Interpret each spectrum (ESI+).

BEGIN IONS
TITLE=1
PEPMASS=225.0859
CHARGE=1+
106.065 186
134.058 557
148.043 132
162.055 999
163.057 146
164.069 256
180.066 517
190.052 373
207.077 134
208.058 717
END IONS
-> C10H13N2O4+; most likely C10H12N2O4 as [M+H]+. No structure assigned. Estimated probability 0.92. RT 135 s.
Assigned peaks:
  208.058 = C10H10NO4+ loss of NH3
  207.077 = C10H11N2O3+ loss of H2O
  180.066 = C9H10NO3+ loss of CH3NO
  164.069 = C9H10NO2+ loss of CH3NO2
  162.055 = C9H8NO2+ loss of CH5NO2
  134.058 = C8H8NO+ loss of C2H5NO3
  106.065 = C7H8N+

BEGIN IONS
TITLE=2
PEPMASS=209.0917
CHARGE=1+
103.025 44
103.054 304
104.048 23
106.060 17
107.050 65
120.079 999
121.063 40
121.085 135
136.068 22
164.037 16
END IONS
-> C10H13N2O3+; most likely C10H12N2O3 as [M+H]+. No structure assigned. Likely class: Carboxylic acids and derivatives. Estimated probability 0.96. RT 152 s.
Chance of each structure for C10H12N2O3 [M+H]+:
  N-carbamoylphenylalanine, NC(=O)NC(Cc1ccccc1)C(=O)O (0.46)
  not listed (0.54)
Assigned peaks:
  120.079 = C8H10N+ loss of C2H3NO3
  103.054 = C8H7+

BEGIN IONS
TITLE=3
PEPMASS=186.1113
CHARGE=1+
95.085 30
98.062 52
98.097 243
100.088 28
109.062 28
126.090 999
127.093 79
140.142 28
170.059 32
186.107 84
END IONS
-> C9H16NO3+; most likely C9H15NO3 as [M+H]+. No structure assigned. Estimated probability 0.93. RT 171 s.
Assigned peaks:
  126.090 = C7H12NO+ loss of C2H4O2
  98.097 = C6H12N+ loss of C3H4O3

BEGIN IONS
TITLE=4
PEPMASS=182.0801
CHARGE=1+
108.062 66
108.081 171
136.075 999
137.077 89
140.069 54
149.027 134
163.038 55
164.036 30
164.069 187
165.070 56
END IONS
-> C9H12NO3+; most likely C9H11NO3 as [M+H]+. No structure assigned. Estimated probability 0.95. RT 183 s.
Assigned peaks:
  164.069 = C9H10NO2+ loss of H2O
  140.069 = C7H10NO2+ loss of C2H2O
  136.075 = C8H10NO+ loss of CH2O2
  108.081 = C7H10N+ loss of C2H2O3

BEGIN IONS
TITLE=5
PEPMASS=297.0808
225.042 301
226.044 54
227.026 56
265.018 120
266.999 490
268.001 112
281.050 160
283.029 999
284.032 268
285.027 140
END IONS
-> No annotation. RT 188 s.

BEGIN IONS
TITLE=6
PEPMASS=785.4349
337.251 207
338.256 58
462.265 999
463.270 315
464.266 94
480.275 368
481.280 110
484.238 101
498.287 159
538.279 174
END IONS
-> No confident match or formula. RT 233 s.

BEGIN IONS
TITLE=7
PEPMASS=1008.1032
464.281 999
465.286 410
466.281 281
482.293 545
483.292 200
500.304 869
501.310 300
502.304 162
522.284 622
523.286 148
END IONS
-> Unassigned. RT 256 s.

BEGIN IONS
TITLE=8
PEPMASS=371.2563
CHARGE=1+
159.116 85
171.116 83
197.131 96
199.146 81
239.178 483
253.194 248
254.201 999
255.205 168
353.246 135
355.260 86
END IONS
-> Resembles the [M+H-2H2O]+ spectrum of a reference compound (CC(CCC(=O)O)C1C(O)CC2C3C(O)CC4CC(O)CCC4(C)C3CCC21C, m/z 373.2737); the precursor differs by -H2. That gives C24H35O3+. Treat the relationship as a lead only. RT 296 s.
Assigned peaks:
  353.246 = C24H33O2+ loss of H2O
  253.194 = C19H25+
  239.178 = C18H23+
  199.146 = C15H19+
  197.131 = C15H17+
  171.116 = C13H15+
  159.116 = C12H15+

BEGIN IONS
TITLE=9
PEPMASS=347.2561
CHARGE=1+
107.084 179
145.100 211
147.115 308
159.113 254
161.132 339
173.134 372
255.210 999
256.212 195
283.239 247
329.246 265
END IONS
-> The ion is C22H35O3+. Likely class: Steroids and steroid derivatives. Estimated probability 1.00. RT 312 s.
Chance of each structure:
  CC1C(=O)OC2CC3C4CCC5CC(O)CCC5(C)C4CCC3(C)C21 as [M+H]+ (0.13)
  Dinordeoxycholic acid, CC(C(=O)O)C1CCC2C3CCC4CC(O)CCC4(C)C3CC(O)C12C as [M+H-H2O]+ (0.06)
  Bis-nor-chenodeoxycholic-acid, CC(C(=O)O)C1CCC2C3C(O)CC4CC(O)CCC4(C)C3CCC12C as [M+H-H2O]+ (0.04)
  not listed (0.77)
Assigned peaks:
  329.246 = C22H33O2+ loss of H2O
  283.239 = C21H31+ loss of CH2O2 + H2O
  255.210 = C19H27+ loss of C3H8O3
  161.132 = C12H17+
  147.115 = C11H15+
  145.100 = C11H13+
  107.084 = C8H11+

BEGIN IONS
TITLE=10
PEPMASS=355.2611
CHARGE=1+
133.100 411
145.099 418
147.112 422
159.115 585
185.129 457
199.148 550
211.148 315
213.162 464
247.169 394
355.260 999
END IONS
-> The ion is C24H35O2+. Estimated probability 0.97. RT 319 s.
Assigned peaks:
  355.260 = C24H35O2+ (precursor)
  247.169 = C16H23O2+
  213.162 = C16H21+
  211.148 = C16H19+
  199.148 = C15H19+
  159.115 = C12H15+
  145.099 = C11H13+
  133.100 = C10H13+

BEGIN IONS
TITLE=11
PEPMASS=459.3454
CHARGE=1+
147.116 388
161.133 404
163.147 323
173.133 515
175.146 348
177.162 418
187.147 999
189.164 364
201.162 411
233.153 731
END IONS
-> C29H47O4+; most likely C29H46O4 as [M+H]+. No structure assigned. Estimated probability 0.96. RT 336 s.
Assigned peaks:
  233.153 = C15H21O2+
  201.162 = C15H21+
  189.164 = C14H21+
  187.147 = C14H19+
  177.162 = C13H21+
  175.146 = C13H19+
  173.133 = C13H17+
  163.147 = C12H19+
  161.133 = C12H17+
  147.116 = C11H15+

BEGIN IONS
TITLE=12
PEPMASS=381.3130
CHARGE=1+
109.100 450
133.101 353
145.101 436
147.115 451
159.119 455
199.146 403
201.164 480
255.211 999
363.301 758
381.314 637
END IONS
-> Ion formula probably C27H41O+. Estimated probability 0.70. RT 343 s.
Assigned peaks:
  381.314 = C27H41O+ (precursor)
  363.301 = C27H39+ loss of H2O
  255.211 = C19H27+
  201.164 = C15H21+
  199.146 = C15H19+
  147.115 = C11H15+
  145.101 = C11H13+
  133.101 = C10H13+
  109.100 = C8H13+

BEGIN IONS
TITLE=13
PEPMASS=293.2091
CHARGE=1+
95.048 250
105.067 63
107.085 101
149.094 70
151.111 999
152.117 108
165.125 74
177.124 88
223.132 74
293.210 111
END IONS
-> The ion is C18H29O3+. Estimated probability 0.97. RT 348 s.
Assigned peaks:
  293.210 = C18H29O3+ (precursor)
  223.132 = C13H19O3+ loss of C5H10
  165.125 = C11H17O+
  151.111 = C10H15O+
  149.094 = C10H13O+
  107.085 = C8H11+
  95.048 = C6H7O+

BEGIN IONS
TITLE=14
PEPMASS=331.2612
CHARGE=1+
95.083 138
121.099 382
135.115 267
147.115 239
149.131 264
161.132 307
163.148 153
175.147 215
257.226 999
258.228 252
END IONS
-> The ion is C22H35O2+. Estimated probability 1.00. RT 354 s.
Chance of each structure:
  CC(C(=O)O)C1CCC2C3CCC4CC=CCC4(C)C3CCC12C as [M+H]+ (0.16)
  CC12CCCCC1CCC1C2CCC2(C)C1CCC21CCC(=O)O1 as [M+H]+ (0.08)
  CC1C(=O)OC2CC3C4CCC5CCCCC5(C)C4CCC3(C)C21 as [M+H]+ (in silico) (0.07)
  Dinorlithocholic acid, CC(C(=O)O)C1CCC2C3CCC4CC(O)CCC4(C)C3CCC12C as [M+H-H2O]+ (0.04)
  not listed (0.65)
Assigned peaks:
  257.226 = C19H29+ loss of C3H6O2
  175.147 = C13H19+
  163.148 = C12H19+
  161.132 = C12H17+
  149.131 = C11H17+
  147.115 = C11H15+
  135.115 = C10H15+

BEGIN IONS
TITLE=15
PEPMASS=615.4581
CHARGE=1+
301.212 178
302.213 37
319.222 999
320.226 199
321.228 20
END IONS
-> The ion is C36H64NaO6+. Likely class: Fatty Acyls. Estimated probability 0.96. RT 365 s.

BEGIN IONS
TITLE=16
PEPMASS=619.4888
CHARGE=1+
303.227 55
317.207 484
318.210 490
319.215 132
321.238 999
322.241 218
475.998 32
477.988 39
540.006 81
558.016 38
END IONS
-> The ion is C36H68NaO6+. Estimated probability 0.93. RT 378 s.
Assigned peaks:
  303.227 = C18H32NaO2+

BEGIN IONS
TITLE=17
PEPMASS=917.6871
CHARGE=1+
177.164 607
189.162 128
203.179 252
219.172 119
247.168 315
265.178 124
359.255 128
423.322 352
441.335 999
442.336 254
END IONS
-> The ion is C58H93O8+. Estimated probability 0.94. RT 383 s.
Assigned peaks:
  441.335 = C29H45O3+
  423.322 = C29H43O2+
  359.255 = C23H35O3+
  265.178 = C16H25O3+
  247.168 = C16H23O2+
  219.172 = C15H23O+
  203.179 = C15H23+
  189.162 = C14H21+
  177.164 = C13H21+

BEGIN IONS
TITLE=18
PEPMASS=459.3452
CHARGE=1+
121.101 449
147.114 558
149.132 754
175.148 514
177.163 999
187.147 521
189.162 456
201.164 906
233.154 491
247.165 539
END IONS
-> C29H47O4+; most likely C29H46O4 as [M+H]+. No structure assigned. Likely class: Prenol lipids. Estimated probability 0.97. RT 383 s.
Assigned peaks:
  247.165 = C16H23O2+
  233.154 = C15H21O2+
  201.164 = C15H21+
  189.162 = C14H21+
  187.147 = C14H19+
  177.163 = C13H21+
  175.148 = C13H19+
  149.132 = C11H17+
  121.101 = C9H13+

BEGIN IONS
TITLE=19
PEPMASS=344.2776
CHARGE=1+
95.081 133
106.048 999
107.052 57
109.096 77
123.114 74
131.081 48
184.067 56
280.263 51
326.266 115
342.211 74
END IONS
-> The ion is C19H38NO4+. Likely class: Carboxylic acids and derivatives. Estimated probability 1.00. RT 389 s.
Assigned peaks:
  326.266 = C19H36NO3+ loss of H2O
  280.263 = C18H34NO+ loss of CH2O2 + H2O
  106.048 = C3H8NO3+

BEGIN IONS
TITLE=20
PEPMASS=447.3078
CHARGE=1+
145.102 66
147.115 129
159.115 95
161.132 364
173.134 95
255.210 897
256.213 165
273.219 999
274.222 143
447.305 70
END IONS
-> C27H43O5+; most likely C27H42O5 as [M+H]+. No structure assigned. Likely class: Steroids and steroid derivatives. Estimated probability 0.96. RT 392 s.
Chance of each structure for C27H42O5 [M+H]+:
  CC1COC2(OC3CC4C5CCC6CC(O)CCC6(C)C5CCC4(C)C3C2C)C(O)C1=O (0.30)
  CC1C2C(CC3C4CCC5CC(O)CCC5(C)C4CCC32C)OC12CCC(C(=O)O)CO2 (in silico) (0.04)
  not listed (0.66)
Assigned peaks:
  447.305 = C27H43O5+ (precursor)
  273.219 = C19H29O+
  255.210 = C19H27+
  161.132 = C12H17+
  159.115 = C12H15+
  147.115 = C11H15+
  145.102 = C11H13+

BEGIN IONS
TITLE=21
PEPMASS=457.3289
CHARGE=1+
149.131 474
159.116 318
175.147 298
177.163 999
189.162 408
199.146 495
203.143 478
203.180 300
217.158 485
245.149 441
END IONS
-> C29H45O4+; most likely C29H44O4 as [M+H]+. No structure assigned. Estimated probability 0.80. RT 406 s.
Assigned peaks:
  217.158 = C15H21O+
  203.143 = C14H19O+
  199.146 = C15H19+
  189.162 = C14H21+
  177.163 = C13H21+
  175.147 = C13H19+
  159.116 = C12H15+
  149.131 = C11H17+

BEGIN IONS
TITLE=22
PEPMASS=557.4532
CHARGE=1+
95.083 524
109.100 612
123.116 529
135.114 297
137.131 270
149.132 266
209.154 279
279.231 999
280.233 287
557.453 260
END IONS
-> The ion is C36H61O4+. Likely class: Fatty Acyls. Estimated probability 1.00. RT 417 s.
Assigned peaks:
  557.453 = C36H61O4+ (precursor)
  279.231 = C18H31O2+
  209.154 = C13H21O2+
  149.132 = C11H17+
  137.131 = C10H17+
  123.116 = C9H15+
  109.100 = C8H13+

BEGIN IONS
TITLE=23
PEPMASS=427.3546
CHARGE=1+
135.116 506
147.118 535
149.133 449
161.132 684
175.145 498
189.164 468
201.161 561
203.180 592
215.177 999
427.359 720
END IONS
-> The ion is C29H47O2+. Estimated probability 1.00. RT 419 s.
Assigned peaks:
  427.359 = C29H47O2+ (precursor)
  215.177 = C16H23+
  203.180 = C15H23+
  201.161 = C15H21+
  189.164 = C14H21+
  161.132 = C12H17+
  149.133 = C11H17+
  135.116 = C10H15+

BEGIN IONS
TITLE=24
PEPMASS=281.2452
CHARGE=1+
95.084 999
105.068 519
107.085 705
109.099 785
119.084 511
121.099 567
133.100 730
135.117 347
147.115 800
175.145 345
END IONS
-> The ion is C18H33O2+. Estimated probability 1.00. RT 438 s.
Assigned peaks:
  147.115 = C11H15+
  135.117 = C10H15+
  133.100 = C10H13+
  121.099 = C9H13+
  119.084 = C9H11+
  109.099 = C8H13+
  107.085 = C8H11+
  95.084 = C7H11+

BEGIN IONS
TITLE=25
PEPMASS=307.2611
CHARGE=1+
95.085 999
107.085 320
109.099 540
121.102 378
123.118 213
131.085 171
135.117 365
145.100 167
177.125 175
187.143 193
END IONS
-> The ion is C20H35O2+. Estimated probability 1.00. RT 448 s.
Assigned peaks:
  177.125 = C12H17O+
  145.100 = C11H13+
  135.117 = C10H15+
  131.085 = C10H11+
  109.099 = C8H13+
  107.085 = C8H11+
  95.085 = C7H11+

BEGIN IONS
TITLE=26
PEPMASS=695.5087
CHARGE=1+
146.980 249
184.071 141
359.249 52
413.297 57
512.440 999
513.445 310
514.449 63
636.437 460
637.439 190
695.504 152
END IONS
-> C37H73N2NaO6P+; most likely C37H73N2O6P as [M+Na]+. No structure assigned. Likely class: Sphingolipids. Estimated probability 0.96. RT 459 s.
Assigned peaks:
  695.504 = C37H73N2NaO6P+ (precursor)
  636.437 = C34H64NNaO6P+ loss of C3H9N

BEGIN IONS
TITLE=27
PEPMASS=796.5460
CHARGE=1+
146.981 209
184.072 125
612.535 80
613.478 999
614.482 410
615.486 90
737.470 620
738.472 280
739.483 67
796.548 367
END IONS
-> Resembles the [M+Na]+ spectrum of PC 34:1 (m/z 782.5670); the precursor differs by +O -H2. That gives C42H80NO9P ([M+Na]+). Reads as CH2 oxidized to a carbonyl. Treat the relationship as a lead only. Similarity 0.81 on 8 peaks. RT 480 s.
Assigned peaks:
  796.548 = C42H80NNaO9P+ (precursor)
  737.470 = C39H71NaO9P+ loss of C3H9N
  146.981 = C2H5NaO4P+

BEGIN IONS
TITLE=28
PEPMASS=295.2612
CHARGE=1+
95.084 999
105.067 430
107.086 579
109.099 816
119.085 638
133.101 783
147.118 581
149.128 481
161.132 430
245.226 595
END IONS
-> The ion is C19H35O2+. Estimated probability 1.00. RT 483 s.
Assigned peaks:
  245.226 = C18H29+ loss of CH6O2
  161.132 = C12H17+
  133.101 = C10H13+
  119.085 = C9H11+
  109.099 = C8H13+
  107.086 = C8H11+
  95.084 = C7H11+

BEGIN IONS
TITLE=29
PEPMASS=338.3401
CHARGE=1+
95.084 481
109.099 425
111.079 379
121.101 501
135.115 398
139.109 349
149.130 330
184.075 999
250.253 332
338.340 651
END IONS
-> Ion C22H44NO+; neutral C22H43NO, RDBE 2; structure open. RT 495 s.
Assigned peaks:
  338.340 = C22H44NO+ (precursor)
  250.253 = C17H32N+ loss of C5H12O
  149.130 = C11H17+
  139.109 = C9H15O+
  135.115 = C10H15+
  121.101 = C9H13+
  111.079 = C7H11O+
  109.099 = C8H13+
  95.084 = C7H11+

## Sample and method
Source given for the study: animalia
MS platform: maXis
Preparation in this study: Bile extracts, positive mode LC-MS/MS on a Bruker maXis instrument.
Material: bile
Method: positive mode LC-MS/MS, maXis
Data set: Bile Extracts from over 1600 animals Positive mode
